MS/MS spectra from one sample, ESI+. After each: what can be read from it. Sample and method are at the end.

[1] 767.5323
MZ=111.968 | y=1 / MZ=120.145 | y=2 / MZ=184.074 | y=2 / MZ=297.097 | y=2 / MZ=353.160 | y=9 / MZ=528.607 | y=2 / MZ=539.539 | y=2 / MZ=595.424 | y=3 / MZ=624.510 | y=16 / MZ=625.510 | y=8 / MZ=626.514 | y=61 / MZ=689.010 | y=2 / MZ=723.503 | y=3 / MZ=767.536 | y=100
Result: No annotation. RT = 17.1 min

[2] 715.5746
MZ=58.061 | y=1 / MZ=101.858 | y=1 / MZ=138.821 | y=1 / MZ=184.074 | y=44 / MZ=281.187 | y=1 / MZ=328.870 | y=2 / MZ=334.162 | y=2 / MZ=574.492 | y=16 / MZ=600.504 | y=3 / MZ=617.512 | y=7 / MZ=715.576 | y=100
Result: SM 35:2;O2, C40H79N2O6P, [M+H]+; sphingomyelin by its class-specific fragments. RT = 17.1 min.
Annotated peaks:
184.074 = C5H15NO4P+
715.576 = C40H80N2O6P+ precursor

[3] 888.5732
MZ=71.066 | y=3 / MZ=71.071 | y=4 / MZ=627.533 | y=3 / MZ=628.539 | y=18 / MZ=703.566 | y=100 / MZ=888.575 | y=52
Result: Level 3: PS 44:8 | C50H82NO10P | [M+H]+. RT = 17.1 min.
Annotated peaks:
628.539 = C37H75NO4P+
888.575 = C50H83NO10P+ precursor

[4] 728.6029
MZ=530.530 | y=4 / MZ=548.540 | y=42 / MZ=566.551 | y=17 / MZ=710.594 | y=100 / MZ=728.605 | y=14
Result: C42H82NO8+; most likely C42H81NO8 as [M+H]+. No structure assigned. Likely class: Sphingolipids. RT = 17.1 min.
Annotated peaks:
548.540 = C36H70NO2+
566.551 = C36H72NO3+
710.594 = C42H80NO7+
728.605 = C42H82NO8+ precursor

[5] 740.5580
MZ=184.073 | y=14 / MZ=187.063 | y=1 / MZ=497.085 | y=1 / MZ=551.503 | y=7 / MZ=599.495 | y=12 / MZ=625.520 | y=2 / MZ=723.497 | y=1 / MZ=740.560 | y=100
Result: [M+H]+ of PC O-34:4, C42H78NO7P (rule-based lipid annotation). RT = 17.1 min.
Annotated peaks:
184.073 = C5H15NO4P+
551.503 = C35H67O4+
740.560 = C42H79NO7P+ precursor

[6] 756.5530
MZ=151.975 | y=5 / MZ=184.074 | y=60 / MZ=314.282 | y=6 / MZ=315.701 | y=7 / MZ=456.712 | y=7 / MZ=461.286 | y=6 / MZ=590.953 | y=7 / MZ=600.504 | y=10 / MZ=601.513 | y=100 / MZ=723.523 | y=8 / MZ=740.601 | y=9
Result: [M+H]+ of PC 34:3, C42H78NO8P (rule-based lipid annotation). RT = 17.2 min.
Annotated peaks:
151.975 = C2H3NO5P+
184.074 = C5H15NO4P+

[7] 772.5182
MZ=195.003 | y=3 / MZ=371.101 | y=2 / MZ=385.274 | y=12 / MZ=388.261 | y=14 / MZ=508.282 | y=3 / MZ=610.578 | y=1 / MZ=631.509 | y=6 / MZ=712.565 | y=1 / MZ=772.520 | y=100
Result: No confident match or formula. RT = 17.3 min

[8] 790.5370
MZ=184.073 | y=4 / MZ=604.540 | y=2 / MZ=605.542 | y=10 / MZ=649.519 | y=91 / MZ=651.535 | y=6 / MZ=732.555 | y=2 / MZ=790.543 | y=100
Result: [M+H]+ of PE 40:7, C45H76NO8P (rule-based lipid annotation). RT = 17.3 min.
Annotated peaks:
649.519 = C43H69O4+
651.535 = C43H71O4+
790.543 = C45H77NO8P+ precursor

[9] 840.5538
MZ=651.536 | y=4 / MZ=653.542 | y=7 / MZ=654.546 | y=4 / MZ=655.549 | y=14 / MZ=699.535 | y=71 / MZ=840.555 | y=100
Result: PE 44:10, C49H78NO8P, [M+H]+; phosphatidylethanolamine by its class-specific fragments. RT = 17.3 min.
Annotated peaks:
654.546 = C42H72NO4+
699.535 = C47H71O4+
840.555 = C49H79NO8P+ precursor

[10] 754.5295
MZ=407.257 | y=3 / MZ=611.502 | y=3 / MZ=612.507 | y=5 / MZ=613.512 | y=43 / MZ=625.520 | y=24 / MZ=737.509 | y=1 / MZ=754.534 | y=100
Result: Unassigned. RT = 17.3 min

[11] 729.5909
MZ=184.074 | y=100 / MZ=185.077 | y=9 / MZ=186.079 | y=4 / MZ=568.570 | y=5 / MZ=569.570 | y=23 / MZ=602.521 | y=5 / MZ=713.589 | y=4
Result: SM 36:2;O2, C41H81N2O6P, [M+H]+; sphingomyelin by its class-specific fragments. RT = 17.4 min.
Annotated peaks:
184.074 = C5H15NO4P+
568.570 = C36H74NO3+
569.570 = C40H73O+

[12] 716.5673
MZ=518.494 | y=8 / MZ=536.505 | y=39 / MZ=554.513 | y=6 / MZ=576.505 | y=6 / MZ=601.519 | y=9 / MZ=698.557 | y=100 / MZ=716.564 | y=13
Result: C40H78NO9+; most likely C40H77NO9 as [M+H]+. No structure assigned. Likely class: Sphingolipids. RT = 17.4 min.
Annotated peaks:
518.494 = C34H64NO2+
536.505 = C34H66NO3+
554.513 = C34H68NO4+
601.519 = C39H69O4+
698.557 = C40H76NO8+
716.564 = C40H78NO9+ precursor

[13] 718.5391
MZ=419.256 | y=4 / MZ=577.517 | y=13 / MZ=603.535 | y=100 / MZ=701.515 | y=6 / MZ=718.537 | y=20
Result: Composition C39H77NO8P+; not identified further. Likely class: Glycerophospholipids. RT = 17.6 min.
Annotated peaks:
577.517 = C37H69O4+
701.515 = C39H74O8P+
718.537 = C39H77NO8P+ precursor

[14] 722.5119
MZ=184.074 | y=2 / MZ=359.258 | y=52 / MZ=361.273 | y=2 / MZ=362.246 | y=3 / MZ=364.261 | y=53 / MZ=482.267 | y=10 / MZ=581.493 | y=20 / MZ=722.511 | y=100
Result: C41H73NO7P+; most likely C41H72NO7P as [M+H]+. No structure assigned. Likely class: Glycerophospholipids. RT = 17.6 min.
Annotated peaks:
359.258 = C23H35O3+
482.267 = C25H41NO6P+
581.493 = C39H65O3+
722.511 = C41H73NO7P+ precursor

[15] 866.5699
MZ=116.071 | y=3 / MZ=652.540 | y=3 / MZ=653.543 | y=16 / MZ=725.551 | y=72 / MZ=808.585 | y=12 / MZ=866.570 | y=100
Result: Level 3: PE 46:11 | C51H80NO8P | [M+H]+. RT = 17.6 min.
Annotated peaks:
725.551 = C49H73O4+
866.570 = C51H81NO8P+ precursor

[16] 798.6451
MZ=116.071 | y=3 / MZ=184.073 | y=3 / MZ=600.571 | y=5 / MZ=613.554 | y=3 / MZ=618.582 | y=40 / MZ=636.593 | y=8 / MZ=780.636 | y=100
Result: C46H88NO9+; most likely C46H87NO9 as [M+H]+. No structure assigned. RT = 17.7 min.
Annotated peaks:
600.571 = C40H74NO2+
618.582 = C40H76NO3+
636.593 = C40H78NO4+
780.636 = C46H86NO8+

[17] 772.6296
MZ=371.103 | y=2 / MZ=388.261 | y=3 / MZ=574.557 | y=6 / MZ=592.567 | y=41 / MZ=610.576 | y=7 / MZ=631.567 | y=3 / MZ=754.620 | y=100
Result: [M+H]+ of HexCer 38:1;O3, C44H85NO9. RT = 17.7 min.
Annotated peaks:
574.557 = C38H72NO2+
592.567 = C38H74NO3+
610.576 = C38H76NO4+
754.620 = C44H84NO8+

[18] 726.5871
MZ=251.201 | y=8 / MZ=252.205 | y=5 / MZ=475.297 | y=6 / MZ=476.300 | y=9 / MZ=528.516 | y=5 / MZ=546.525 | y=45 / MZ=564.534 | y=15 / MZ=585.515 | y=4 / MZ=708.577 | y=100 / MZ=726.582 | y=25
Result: C42H80NO8+; most likely C42H79NO8 as [M+H]+. No structure assigned. Likely class: Sphingolipids. RT = 17.7 min.
Annotated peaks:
251.201 = C16H27O2+
528.516 = C36H66NO+
546.525 = C36H68NO2+
564.534 = C36H70NO3+
708.577 = C42H78NO7+
726.582 = C42H80NO8+ precursor

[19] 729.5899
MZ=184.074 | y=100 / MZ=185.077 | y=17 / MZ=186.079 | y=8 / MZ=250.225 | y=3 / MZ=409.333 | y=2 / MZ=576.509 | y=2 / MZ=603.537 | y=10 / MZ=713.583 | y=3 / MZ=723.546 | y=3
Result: Fragments are those of a sphingomyelin. Mass fits SM 36:2;O2, C41H81N2O6P, as [M+H]+. RT = 17.7 min.
Annotated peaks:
184.074 = C5H15NO4P+

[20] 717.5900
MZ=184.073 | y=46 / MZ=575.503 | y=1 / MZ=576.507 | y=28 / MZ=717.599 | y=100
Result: C40H82N2O6P+; most likely C40H81N2O6P as [M+H]+. No structure assigned. RT = 17.7 min.
Annotated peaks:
184.073 = C5H15NO4P+
717.599 = C40H82N2O6P+ precursor

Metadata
Sample origin: Mus musculus
Instrument: Q Exactive
Genotype: wild type
Extract: chloroform lipid extract, 3x diluted
Material: whole brain
Data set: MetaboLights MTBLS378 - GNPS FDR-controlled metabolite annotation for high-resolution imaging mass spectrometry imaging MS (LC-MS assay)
